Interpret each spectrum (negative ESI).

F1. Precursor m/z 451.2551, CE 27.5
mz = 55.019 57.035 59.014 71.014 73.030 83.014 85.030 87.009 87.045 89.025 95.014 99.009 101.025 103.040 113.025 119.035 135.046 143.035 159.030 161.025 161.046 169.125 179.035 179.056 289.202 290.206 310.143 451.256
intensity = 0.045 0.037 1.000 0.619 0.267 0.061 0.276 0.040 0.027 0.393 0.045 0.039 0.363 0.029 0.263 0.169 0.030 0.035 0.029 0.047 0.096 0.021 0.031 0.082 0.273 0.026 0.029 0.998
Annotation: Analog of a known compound (CCCCCCCCCCCCOC1OC(CO)C(OC2OC(CO)C(O)C(O)C2O)C(O)C1O); mass difference -58.0419, -C3H6O. So [M-H]- of C21H40O10.
Peaks:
  55.019: C3H3O-
  57.035: C3H5O-
  59.014: C2H3O2-
  71.014: C3H3O2-
  73.030: C3H5O2-
  83.014: C4H3O2-
  85.030: C4H5O2-
  87.009: C3H3O3-
  89.025: C3H5O3-
  95.014: C5H3O2-
  99.009: C4H3O3-
  101.025: C4H5O3-
  113.025: C5H5O3-
  119.035: C4H7O4-
  143.035: C6H7O4-
  161.046: C6H9O5-
  179.056: C6H11O6-
  289.202: C15H29O5-
  451.256: C21H39O10- (precursor)

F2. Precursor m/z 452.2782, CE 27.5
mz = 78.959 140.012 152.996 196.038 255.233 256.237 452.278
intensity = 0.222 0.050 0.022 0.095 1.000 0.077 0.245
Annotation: Level 3: LPE 16:0 | C21H44NO7P | [M-H]-. The spectrum gives chain length, not branching or attachment site.
Peaks:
  78.959: O3P-
  140.012: C2H7NO4P-
  196.038: C5H11NO5P-
  255.233: C16H31O2-
  452.278: C21H43NO7P- (precursor)

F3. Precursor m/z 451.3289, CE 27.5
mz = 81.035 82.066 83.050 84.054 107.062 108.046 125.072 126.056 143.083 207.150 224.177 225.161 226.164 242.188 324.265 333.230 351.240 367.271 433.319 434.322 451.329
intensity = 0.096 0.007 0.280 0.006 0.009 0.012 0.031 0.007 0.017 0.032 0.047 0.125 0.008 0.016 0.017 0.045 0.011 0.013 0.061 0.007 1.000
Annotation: Ion formula C24H43N4O4-; adduct and structure open. Likely class: Lactams. (p = 0.98).
Peaks:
  81.035: C5H5O-
  83.050: C5H7O-
  108.046: C6H6NO-
  125.072: C6H9N2O-
  143.083: C6H11N2O2-
  207.150: C12H19N2O-
  224.177: C12H22N3O-
  225.161: C12H21N2O2-
  242.188: C12H24N3O2-
  324.265: C18H34N3O2-
  333.230: C18H29N4O2-
  367.271: C19H35N4O3- (loss of C5H8O)
  433.319: C24H41N4O3- (loss of H2O)
  451.329: C24H43N4O4- (precursor)

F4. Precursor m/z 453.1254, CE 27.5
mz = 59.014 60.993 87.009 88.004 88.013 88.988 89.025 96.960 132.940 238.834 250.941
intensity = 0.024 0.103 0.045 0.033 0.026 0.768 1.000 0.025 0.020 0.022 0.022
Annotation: No confident match or formula.

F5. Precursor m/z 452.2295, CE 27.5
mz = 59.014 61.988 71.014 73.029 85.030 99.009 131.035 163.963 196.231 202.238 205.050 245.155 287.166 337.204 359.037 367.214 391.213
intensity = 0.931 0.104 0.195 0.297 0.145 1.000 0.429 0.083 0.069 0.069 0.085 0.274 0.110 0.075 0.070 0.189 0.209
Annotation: Tentative composition C23H34NO8-. (p = 0.64).
Peaks:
  59.014: C2H3O2-
  71.014: C3H3O2-
  73.029: C3H5O2-
  85.030: C4H5O2-
  99.009: C4H3O3-
  131.035: C5H7O4-
  245.155: C16H21O2-
  287.166: C18H23O3-
  337.204: C19H29O5-
  367.214: C20H31O6- (loss of C3H3NO2)
  391.213: C22H31O6- (loss of CH3NO2)

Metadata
Study organism: Leonurus japonicus
Acquired on: Q Exactive
Dataset: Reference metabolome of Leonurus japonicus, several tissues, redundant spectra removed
